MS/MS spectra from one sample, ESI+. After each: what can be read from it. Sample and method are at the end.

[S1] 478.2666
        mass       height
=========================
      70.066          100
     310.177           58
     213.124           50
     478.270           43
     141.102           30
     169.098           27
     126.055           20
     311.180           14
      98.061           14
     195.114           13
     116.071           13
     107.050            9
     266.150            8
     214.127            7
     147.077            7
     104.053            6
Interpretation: Ion C23H36N5O6+, likely [M+H]+ of C23H35N5O6; structure open. Class: Polypeptides. Estimated probability 0.99. Elutes at 226 s.
Candidates for C23H35N5O6 [M+H]+, with the chance of each: 0.52 CC(N)C(=O)N1CCCC1C(=O)N1CCCC1C(=O)N1CCCC1C(=O)N1CCCC1C(=O)O; 0.48 not listed

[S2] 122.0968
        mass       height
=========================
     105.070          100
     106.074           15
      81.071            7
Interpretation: Composition C8H12N+; not identified further. Class: Benzene and substituted derivatives. Estimated probability 1.00. Elutes at 227 s.

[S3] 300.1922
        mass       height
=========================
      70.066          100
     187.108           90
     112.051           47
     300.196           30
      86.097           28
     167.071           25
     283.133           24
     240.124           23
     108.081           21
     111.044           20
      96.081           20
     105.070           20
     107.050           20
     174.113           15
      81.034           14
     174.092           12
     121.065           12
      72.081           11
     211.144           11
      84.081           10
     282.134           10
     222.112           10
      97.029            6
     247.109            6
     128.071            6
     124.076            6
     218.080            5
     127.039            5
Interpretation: Ion C14H26N3O4+, likely [M+H]+ of C14H25N3O4; structure open. Estimated probability 0.95. Elutes at 228 s.

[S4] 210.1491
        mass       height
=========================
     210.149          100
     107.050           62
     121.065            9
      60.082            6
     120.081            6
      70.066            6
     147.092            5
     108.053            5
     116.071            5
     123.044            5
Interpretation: Composition C12H20NO2+; not identified further. Estimated probability 1.00. Elutes at 228 s.
Candidates for C12H20NO2 [M]+, with the chance of each: 0.07 2-[(4-hydroxyphenyl)methoxy]ethyl-trimethylazanium, C[N+](C)(C)CCOCc1ccc(O)cc1; 0.05 C[N+](C)(C)CC(O)Cc1ccc(O)cc1 (in silico); 0.88 not listed

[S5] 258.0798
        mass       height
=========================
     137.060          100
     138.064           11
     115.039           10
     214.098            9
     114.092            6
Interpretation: Composition C11H16NO4S+; not identified further. Class: Carboxylic acids and derivatives. Estimated probability 1.00. Elutes at 229 s.

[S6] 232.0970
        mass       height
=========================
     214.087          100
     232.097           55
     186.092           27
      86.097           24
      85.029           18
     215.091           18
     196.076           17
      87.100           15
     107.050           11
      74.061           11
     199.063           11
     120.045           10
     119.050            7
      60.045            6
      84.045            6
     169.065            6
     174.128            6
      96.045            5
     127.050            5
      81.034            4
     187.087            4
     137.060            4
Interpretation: Ion C13H14NO3+, likely [M+H]+ of C13H13NO3; structure open. Estimated probability 0.70. Elutes at 229 s.

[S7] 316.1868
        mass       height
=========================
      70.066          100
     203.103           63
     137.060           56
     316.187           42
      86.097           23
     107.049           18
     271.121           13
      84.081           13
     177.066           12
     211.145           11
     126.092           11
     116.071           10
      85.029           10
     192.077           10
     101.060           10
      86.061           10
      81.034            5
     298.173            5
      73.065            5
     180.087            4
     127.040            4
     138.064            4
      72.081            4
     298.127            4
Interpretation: Ion C14H26N3O5+, likely [M+H]+ of C14H25N3O5; structure open. Estimated probability 0.99. Elutes at 229 s.

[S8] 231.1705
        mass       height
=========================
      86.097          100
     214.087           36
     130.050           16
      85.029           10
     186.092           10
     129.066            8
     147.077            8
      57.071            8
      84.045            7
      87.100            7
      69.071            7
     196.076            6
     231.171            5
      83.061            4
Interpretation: Ion C11H23N2O3+, likely [M+H]+ of C11H22N2O3; structure open. Class: Carboxylic acids and derivatives. Estimated probability 0.99. Elutes at 230 s.
Candidates for C11H22N2O3 [M+H]+, with the chance of each: 0.15 Leucylvaline, CC(C)CC(N)C(=O)NC(C(=O)O)C(C)C; 0.03 H-Ile-Val-OH, CCC(C)C(N)C(=O)NC(C(=O)O)C(C)C; 0.82 not listed

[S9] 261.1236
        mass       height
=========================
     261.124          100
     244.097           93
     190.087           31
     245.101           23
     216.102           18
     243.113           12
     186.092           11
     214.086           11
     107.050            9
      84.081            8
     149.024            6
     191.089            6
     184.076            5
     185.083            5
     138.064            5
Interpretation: Composition C14H17N2O3+; not identified further. Estimated probability 0.98. Elutes at 230 s.

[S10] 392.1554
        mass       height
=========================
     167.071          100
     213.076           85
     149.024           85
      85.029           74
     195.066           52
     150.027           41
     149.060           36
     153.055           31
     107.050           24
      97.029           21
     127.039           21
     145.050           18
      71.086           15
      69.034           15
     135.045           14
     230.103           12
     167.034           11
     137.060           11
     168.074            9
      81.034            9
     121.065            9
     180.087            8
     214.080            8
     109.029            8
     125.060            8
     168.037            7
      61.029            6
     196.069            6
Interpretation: Ion C16H26NO10+, likely [M+NH4]+ of C16H22O10; structure open. Estimated probability 0.97. Elutes at 231 s.

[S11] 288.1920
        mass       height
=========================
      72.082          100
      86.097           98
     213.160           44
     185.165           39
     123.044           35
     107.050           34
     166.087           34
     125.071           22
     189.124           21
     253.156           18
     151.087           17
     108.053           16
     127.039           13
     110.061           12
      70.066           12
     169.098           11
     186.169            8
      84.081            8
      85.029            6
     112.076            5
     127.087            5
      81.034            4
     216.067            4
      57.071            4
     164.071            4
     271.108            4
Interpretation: Ion C13H26N3O4+, likely [M+H]+ of C13H25N3O4; structure open. Estimated probability 0.95. Elutes at 231 s.
Candidates for C13H25N3O4 [M+H]+, with the chance of each: 0.17 Val-Ile-Gly, CCC(C)C(NC(=O)C(N)C(C)C)C(=O)NCC(=O)O; 0.11 Val-Leu-Gly, CC(C)CC(NC(=O)C(N)C(C)C)C(=O)NCC(=O)O; 0.72 not listed

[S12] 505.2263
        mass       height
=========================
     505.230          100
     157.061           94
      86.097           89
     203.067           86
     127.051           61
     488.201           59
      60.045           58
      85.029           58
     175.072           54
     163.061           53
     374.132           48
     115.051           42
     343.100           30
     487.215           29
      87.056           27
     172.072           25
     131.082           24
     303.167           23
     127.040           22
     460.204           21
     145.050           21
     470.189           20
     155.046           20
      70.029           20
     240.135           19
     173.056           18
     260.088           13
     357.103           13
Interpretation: Ion C19H33N6O10+, likely [M+H]+ of C19H32N6O10; structure open. Class: Polypeptides. Estimated probability 0.99. Elutes at 232 s.

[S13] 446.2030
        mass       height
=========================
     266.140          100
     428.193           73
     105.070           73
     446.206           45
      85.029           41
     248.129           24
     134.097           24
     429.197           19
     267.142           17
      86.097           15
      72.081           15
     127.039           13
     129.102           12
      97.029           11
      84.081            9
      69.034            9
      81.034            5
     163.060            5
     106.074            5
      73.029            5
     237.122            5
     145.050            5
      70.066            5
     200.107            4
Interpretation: Composition C20H32NO10+; not identified further. Class: Organooxygen compounds. Estimated probability 0.99. Elutes at 232 s.

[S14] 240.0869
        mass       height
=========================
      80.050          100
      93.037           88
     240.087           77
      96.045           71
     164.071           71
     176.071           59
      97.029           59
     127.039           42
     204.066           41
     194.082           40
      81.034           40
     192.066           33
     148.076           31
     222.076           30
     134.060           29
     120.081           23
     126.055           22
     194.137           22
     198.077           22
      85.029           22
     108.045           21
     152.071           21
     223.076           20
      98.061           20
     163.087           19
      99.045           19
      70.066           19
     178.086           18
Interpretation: Composition C11H14NO5+; not identified further. Estimated probability 1.00. Elutes at 232 s.
Candidates for C11H15NO6 [M+H-H2O]+, with the chance of each: 0.10 O=Cc1cccn1C1OC(CO)C(O)C(O)C1O (in silico); 0.06 OCC1OC(O)C(N=Cc2ccco2)C(O)C1O; 0.84 not listed

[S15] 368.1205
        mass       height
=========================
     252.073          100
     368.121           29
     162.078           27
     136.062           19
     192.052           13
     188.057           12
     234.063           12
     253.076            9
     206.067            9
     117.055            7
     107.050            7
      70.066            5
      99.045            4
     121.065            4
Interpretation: Ion C14H18N5O7+, likely [M+H]+ of C14H17N5O7; structure open. Class: Purine nucleosides. Estimated probability 0.98. Elutes at 233 s.
Candidates for C14H17N5O7 [M+H]+, with the chance of each: 0.21 O=C(O)CC(Nc1ncnc2c1ncn2C1CC(O)C(CO)O1)C(=O)O (in silico); 0.79 not listed

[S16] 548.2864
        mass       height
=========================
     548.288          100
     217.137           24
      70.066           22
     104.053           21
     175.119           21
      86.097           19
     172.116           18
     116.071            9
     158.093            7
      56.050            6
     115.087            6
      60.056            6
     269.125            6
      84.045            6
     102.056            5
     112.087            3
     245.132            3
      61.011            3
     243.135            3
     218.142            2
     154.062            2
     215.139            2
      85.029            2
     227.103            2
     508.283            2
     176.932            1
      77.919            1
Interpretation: Ion C22H42N7O7S+, likely [M+H]+ of C22H41N7O7S; structure open. Class: Polypeptides. Estimated probability 0.99. Elutes at 234 s.

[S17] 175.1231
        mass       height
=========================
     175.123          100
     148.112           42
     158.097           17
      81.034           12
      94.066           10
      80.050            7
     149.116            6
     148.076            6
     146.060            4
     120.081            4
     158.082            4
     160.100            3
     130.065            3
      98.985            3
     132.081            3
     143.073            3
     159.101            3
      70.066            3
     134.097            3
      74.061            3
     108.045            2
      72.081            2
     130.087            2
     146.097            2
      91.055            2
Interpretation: Composition C11H15N2+; not identified further. May be an in-source fragment. Estimated probability 0.95. Elutes at 235 s.

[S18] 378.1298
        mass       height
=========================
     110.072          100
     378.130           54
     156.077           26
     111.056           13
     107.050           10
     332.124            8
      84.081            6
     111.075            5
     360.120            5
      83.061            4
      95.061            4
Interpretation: Ion C17H20N3O7+, likely [M+H]+ of C17H19N3O7; structure open. Class: Carboxylic acids and derivatives. Estimated probability 1.00. Elutes at 238 s.
Candidates for C17H19N3O7 [M+H]+, with the chance of each: 0.06 O=C(CC(O)(Cc1ccc(O)cc1)C(=O)O)NC(Cc1cnc[nH]1)C(=O)O (in silico); 0.04 O=C(O)CC(O)(Cc1ccc(O)cc1)C(=O)NC(Cc1cnc[nH]1)C(=O)O (in silico); 0.90 not listed

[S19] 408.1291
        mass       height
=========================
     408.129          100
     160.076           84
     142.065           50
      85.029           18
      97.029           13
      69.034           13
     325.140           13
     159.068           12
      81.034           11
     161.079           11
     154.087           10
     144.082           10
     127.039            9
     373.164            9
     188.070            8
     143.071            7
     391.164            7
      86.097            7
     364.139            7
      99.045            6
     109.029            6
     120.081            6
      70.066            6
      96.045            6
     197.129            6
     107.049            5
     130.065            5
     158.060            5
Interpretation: Composition C19H22NO9+; not identified further. Estimated probability 0.91. Elutes at 241 s.

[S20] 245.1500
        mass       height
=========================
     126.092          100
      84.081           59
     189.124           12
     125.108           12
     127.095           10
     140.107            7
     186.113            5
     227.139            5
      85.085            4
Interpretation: Ion C11H21N2O4+, likely [M+H]+ of C11H20N2O4; structure open. Class: Carboxylic acids and derivatives. Estimated probability 0.99. Elutes at 242 s.
Candidates for C11H20N2O4 [M+H]+, with the chance of each: 0.12 CCC(=O)NC(CCCCNC(C)=O)C(=O)O (in silico); 0.88 not listed

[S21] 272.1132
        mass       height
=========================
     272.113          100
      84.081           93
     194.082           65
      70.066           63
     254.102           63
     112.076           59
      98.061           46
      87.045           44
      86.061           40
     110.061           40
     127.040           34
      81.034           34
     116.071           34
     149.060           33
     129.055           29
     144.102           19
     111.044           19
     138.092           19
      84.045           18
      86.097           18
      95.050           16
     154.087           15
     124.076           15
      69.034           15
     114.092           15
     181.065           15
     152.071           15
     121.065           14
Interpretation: Composition C12H18NO6+; not identified further. Estimated probability 0.98. Elutes at 242 s.

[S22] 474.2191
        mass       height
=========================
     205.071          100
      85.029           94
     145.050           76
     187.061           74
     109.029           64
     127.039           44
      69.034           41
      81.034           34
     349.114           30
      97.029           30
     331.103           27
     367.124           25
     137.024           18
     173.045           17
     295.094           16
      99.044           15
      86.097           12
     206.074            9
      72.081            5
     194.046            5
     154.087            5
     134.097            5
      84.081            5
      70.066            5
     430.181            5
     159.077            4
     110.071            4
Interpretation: Ion C18H36NO13+, likely [M+NH4]+ of C18H32O13; structure open. Class: Organooxygen compounds. Estimated probability 0.97. Elutes at 243 s.

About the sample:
Species: Cyrtopodium glutiniferum
Acquired on: Q Exactive Plus
Study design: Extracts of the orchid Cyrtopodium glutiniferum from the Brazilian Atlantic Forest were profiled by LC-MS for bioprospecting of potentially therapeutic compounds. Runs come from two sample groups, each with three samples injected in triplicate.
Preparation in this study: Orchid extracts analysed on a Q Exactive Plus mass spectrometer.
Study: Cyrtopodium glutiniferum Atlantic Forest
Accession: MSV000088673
